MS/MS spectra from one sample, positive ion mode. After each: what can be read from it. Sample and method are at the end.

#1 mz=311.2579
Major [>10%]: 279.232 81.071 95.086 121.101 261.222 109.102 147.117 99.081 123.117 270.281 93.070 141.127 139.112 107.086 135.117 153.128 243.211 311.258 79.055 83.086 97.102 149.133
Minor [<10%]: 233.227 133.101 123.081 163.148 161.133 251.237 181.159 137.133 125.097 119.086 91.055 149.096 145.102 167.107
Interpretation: The ion is C19H35O3+. Estimated probability 1.00. Elutes at 448 s.
Annotated peaks: 311.258 C19H35O3+ (precursor); 279.232 C18H31O2+ (CH4O lost); 261.222 C18H29O+ (CH6O2 lost); 251.237 C17H31O+ (C2H4O2 lost); 243.211 C18H27+ (CH8O3 lost); 233.227 C17H29+ (C2H6O3 lost); 181.159 C12H21O+ (C7H14O2 lost); 167.107 C10H15O2+ (C9H20O lost); 163.148 C12H19+ (C7H16O3 lost); 161.133 C12H17+ (C7H18O3 lost); 153.128 C10H17O+ (C9H18O2 lost); 149.133 C11H17+ (C8H18O3 lost); 149.096 C10H13O+ (C9H22O2 lost); 147.117 C11H15+ (C8H20O3 lost); 145.102 C11H13+ (C8H22O3 lost); 141.127 C9H17O+ (C10H18O2 lost); 139.112 C9H15O+ (C10H20O2 lost); 137.133 C10H17+ (C9H18O3 lost); 135.117 C10H15+ (C9H20O3 lost); 133.101 C10H13+ (C9H22O3 lost); 125.097 C8H13O+ (C11H22O2 lost); 123.117 C9H15+ (C10H20O3 lost); 123.081 C8H11O+ (C11H24O2 lost); 119.086 C9H11+ (C10H24O3 lost); 109.102 C8H13+; 107.086 C8H11+; 99.081 C6H11O+; 97.102 C7H13+; 95.086 C7H11+; 93.070 C7H9+; 91.055 C7H7+; 83.086 C6H11+; 81.071 C6H9+; 79.055 C6H7+

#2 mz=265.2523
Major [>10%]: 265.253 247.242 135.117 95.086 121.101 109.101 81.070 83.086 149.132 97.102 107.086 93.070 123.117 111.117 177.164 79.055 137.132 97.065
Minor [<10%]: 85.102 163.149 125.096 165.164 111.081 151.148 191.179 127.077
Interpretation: The ion is C18H33O+. Likely class: Fatty Acyls. Estimated probability 1.00. Elutes at 456 s.
Annotated peaks: 265.253 C18H33O+ (precursor); 247.242 C18H31+ (H2O lost); 191.179 C14H23+ (C4H10O lost); 177.164 C13H21+ (C5H12O lost); 165.164 C12H21+ (C6H12O lost); 163.149 C12H19+ (C6H14O lost); 151.148 C11H19+ (C7H14O lost); 149.132 C11H17+ (C7H16O lost); 137.132 C10H17+ (C8H16O lost); 135.117 C10H15+ (C8H18O lost); 125.096 C8H13O+ (C10H20 lost); 123.117 C9H15+ (C9H18O lost); 111.117 C8H15+ (C10H18O lost); 111.081 C7H11O+ (C11H22 lost); 109.101 C8H13+ (C10H20O lost); 107.086 C8H11+ (C10H22O lost); 97.102 C7H13+ (C11H20O lost); 97.065 C6H9O+ (C12H24 lost); 95.086 C7H11+ (C11H22O lost); 93.070 C7H9+ (C11H24O lost); 85.102 C6H13+ (C12H20O lost); 83.086 C6H11+ (C12H22O lost); 81.070 C6H9+ (C12H24O lost); 79.055 C6H7+ (C12H26O lost)

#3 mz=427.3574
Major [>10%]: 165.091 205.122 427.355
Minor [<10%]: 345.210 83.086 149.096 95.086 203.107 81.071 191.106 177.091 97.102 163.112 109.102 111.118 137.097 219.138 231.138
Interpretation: The ion is C29H47O2+. Estimated probability 1.00. Elutes at 459 s.
Annotated peaks: 427.355 C29H47O2+ (precursor); 205.122 C13H17O2+; 203.107 C13H15O2+; 191.106 C12H15O2+; 177.091 C11H13O2+; 165.091 C10H13O2+; 163.112 C11H15O+; 149.096 C10H13O+; 111.118 C8H15+; 109.102 C8H13+; 97.102 C7H13+; 95.086 C7H11+; 83.086 C6H11+; 81.071 C6H9+
Possible structures for C29H46O2 [M+H]+ (probability): CC(C)=CCCC(C)=CCCC(C)CCCC1(C)CCc2c(C)c(O)c(C)c(C)c2O1 (0.46); CC(C)=CCCC(C)=CCCC(C)=CCCC(C)CCc1c(C)c(O)c(C)c(C)c1O (0.06); other (0.48)

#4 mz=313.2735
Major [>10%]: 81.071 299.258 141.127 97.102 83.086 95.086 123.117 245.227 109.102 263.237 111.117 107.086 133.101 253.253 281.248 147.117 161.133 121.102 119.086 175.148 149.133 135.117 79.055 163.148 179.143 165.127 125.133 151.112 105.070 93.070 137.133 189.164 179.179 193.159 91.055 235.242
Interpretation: The ion is C19H37O3+. Likely class: Fatty Acyls. Estimated probability 0.99. Elutes at 460 s.
Annotated peaks: 299.258 C18H35O3+ (CH2 lost); 281.248 C18H33O2+ (CH4O lost); 263.237 C18H31O+ (CH6O2 lost); 253.253 C17H33O+ (C2H4O2 lost); 245.227 C18H29+ (CH8O3 lost); 235.242 C17H31+ (C2H6O3 lost); 179.179 C13H23+ (C6H14O3 lost); 165.127 C11H17O+ (C8H20O2 lost); 163.148 C12H19+ (C7H18O3 lost); 161.133 C12H17+ (C7H20O3 lost); 151.112 C10H15O+ (C9H22O2 lost); 149.133 C11H17+ (C8H20O3 lost); 147.117 C11H15+ (C8H22O3 lost); 141.127 C9H17O+ (C10H20O2 lost); 137.133 C10H17+ (C9H20O3 lost); 135.117 C10H15+ (C9H22O3 lost); 133.101 C10H13+ (C9H24O3 lost); 125.133 C9H17+ (C10H20O3 lost); 123.117 C9H15+ (C10H22O3 lost); 119.086 C9H11+ (C10H26O3 lost); 111.117 C8H15+; 109.102 C8H13+; 107.086 C8H11+; 105.070 C8H9+; 97.102 C7H13+; 95.086 C7H11+; 93.070 C7H9+; 91.055 C7H7+; 83.086 C6H11+; 81.071 C6H9+; 79.055 C6H7+

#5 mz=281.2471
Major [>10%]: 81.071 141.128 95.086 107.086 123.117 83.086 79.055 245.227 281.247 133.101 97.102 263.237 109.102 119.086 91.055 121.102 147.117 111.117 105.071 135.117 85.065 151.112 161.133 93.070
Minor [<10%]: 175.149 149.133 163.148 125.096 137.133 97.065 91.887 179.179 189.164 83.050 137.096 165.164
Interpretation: The ion is C18H33O2+. Estimated probability 1.00. Elutes at 460 s.
Annotated peaks: 281.247 C18H33O2+ (precursor); 263.237 C18H31O+ (H2O lost); 245.227 C18H29+ (2 H2O lost); 179.179 C13H23+ (C5H10O2 lost); 165.164 C12H21+ (C6H12O2 lost); 163.148 C12H19+ (C6H14O2 lost); 151.112 C10H15O+ (C8H18O lost); 149.133 C11H17+ (C7H16O2 lost); 147.117 C11H15+ (C7H18O2 lost); 141.128 C9H17O+ (C9H16O lost); 137.133 C10H17+ (C8H16O2 lost); 137.096 C9H13O+ (C9H20O lost); 135.117 C10H15+ (C8H18O2 lost); 133.101 C10H13+ (C8H20O2 lost); 125.096 C8H13O+ (C10H20O lost); 123.117 C9H15+ (C9H18O2 lost); 119.086 C9H11+ (C9H22O2 lost); 111.117 C8H15+ (C10H18O2 lost); 109.102 C8H13+ (C10H20O2 lost); 107.086 C8H11+ (C10H22O2 lost); 105.071 C8H9+ (C10H24O2 lost); 97.102 C7H13+ (C11H20O2 lost); 97.065 C6H9O+ (C12H24O lost); 95.086 C7H11+ (C11H22O2 lost); 93.070 C7H9+ (C11H24O2 lost); 91.055 C7H7+ (C11H26O2 lost); 85.065 C5H9O+ (C13H24O lost); 83.086 C6H11+ (C12H22O2 lost); 83.050 C5H7O+ (C13H26O lost); 81.071 C6H9+; 79.055 C6H7+

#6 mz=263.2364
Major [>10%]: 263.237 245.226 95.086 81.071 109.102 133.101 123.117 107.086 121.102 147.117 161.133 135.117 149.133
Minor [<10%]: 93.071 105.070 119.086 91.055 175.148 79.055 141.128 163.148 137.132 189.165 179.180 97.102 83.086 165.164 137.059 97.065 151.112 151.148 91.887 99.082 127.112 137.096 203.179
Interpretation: The ion is C18H31O+. Likely class: Fatty Acyls. Estimated probability 1.00. Possibly an in-source product of scan 4. Elutes at 461 s.
Annotated peaks: 263.237 C18H31O+ (precursor); 245.226 C18H29+ (H2O lost); 203.179 C15H23+ (C3H8O lost); 189.165 C14H21+ (C4H10O lost); 179.180 C13H23+ (C5H8O lost); 175.148 C13H19+ (C5H12O lost); 165.164 C12H21+ (C6H10O lost); 163.148 C12H19+ (C6H12O lost); 161.133 C12H17+ (C6H14O lost); 151.148 C11H19+ (C7H12O lost); 151.112 C10H15O+ (C8H16 lost); 149.133 C11H17+ (C7H14O lost); 147.117 C11H15+ (C7H16O lost); 141.128 C9H17O+ (C9H14 lost); 137.132 C10H17+ (C8H14O lost); 137.096 C9H13O+ (C9H18 lost); 135.117 C10H15+ (C8H16O lost); 133.101 C10H13+ (C8H18O lost); 127.112 C8H15O+ (C10H16 lost); 123.117 C9H15+ (C9H16O lost); 119.086 C9H11+ (C9H20O lost); 109.102 C8H13+ (C10H18O lost); 107.086 C8H11+ (C10H20O lost); 105.070 C8H9+ (C10H22O lost); 99.082 C6H11O+ (C12H20 lost); 97.102 C7H13+ (C11H18O lost); 97.065 C6H9O+ (C12H22 lost); 95.086 C7H11+ (C11H20O lost); 93.071 C7H9+ (C11H22O lost); 91.055 C7H7+ (C11H24O lost); 83.086 C6H11+ (C12H20O lost); 81.071 C6H9+ (C12H22O lost); 79.055 C6H7+ (C12H24O lost)

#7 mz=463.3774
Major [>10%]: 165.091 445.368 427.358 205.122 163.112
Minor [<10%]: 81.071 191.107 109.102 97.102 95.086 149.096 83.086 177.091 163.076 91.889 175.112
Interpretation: The ion is C29H51O4+. Estimated probability 1.00. Elutes at 462 s.
Annotated peaks: 445.368 C29H49O3+ (H2O lost); 427.358 C29H47O2+ (2 H2O lost); 205.122 C13H17O2+; 191.107 C12H15O2+; 165.091 C10H13O2+; 163.112 C11H15O+; 149.096 C10H13O+; 109.102 C8H13+; 97.102 C7H13+; 95.086 C7H11+; 83.086 C6H11+; 81.071 C6H9+

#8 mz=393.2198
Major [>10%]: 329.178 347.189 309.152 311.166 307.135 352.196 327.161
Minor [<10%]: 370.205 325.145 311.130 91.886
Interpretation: Unknown. Elutes at 463 s.

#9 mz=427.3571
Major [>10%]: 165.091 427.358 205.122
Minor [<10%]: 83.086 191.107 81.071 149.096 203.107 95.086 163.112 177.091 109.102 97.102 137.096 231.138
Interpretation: The ion is C29H47O2+. Estimated probability 1.00. Elutes at 464 s.
Annotated peaks: 427.358 C29H47O2+ (precursor); 205.122 C13H17O2+; 203.107 C13H15O2+; 191.107 C12H15O2+; 177.091 C11H13O2+; 165.091 C10H13O2+; 163.112 C11H15O+; 149.096 C10H13O+; 109.102 C8H13+; 97.102 C7H13+; 95.086 C7H11+; 83.086 C6H11+; 81.071 C6H9+

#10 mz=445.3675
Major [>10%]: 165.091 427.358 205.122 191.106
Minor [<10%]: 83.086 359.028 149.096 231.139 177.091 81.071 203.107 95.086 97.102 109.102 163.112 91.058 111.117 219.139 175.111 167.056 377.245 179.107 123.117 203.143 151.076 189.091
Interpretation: The ion is C29H49O3+. Estimated probability 1.00. Elutes at 469 s.
Annotated peaks: 427.358 C29H47O2+ (H2O lost); 231.139 C15H19O2+; 219.139 C14H19O2+; 205.122 C13H17O2+; 203.107 C13H15O2+; 191.106 C12H15O2+; 177.091 C11H13O2+; 175.111 C12H15O+; 165.091 C10H13O2+; 163.112 C11H15O+; 149.096 C10H13O+; 111.117 C8H15+; 109.102 C8H13+; 97.102 C7H13+; 95.086 C7H11+; 83.086 C6H11+; 81.071 C6H9+

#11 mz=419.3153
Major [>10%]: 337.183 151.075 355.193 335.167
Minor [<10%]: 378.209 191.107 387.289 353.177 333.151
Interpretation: Unknown. Elutes at 473 s.

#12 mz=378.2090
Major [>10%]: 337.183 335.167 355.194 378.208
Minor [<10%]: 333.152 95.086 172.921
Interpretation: No confident match or formula. Elutes at 475 s.

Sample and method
Sample origin: Mus musculus
MS platform: Q Exactive
Material: feces
Time: day 4
Extract: methanol-water (4:1)
Method: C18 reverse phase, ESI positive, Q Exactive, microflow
Diet phase: returned to normal diet
Treatment: normal diet (control)
Health: healthy
Study: 09182020 Mouse diet study microflow
Tags: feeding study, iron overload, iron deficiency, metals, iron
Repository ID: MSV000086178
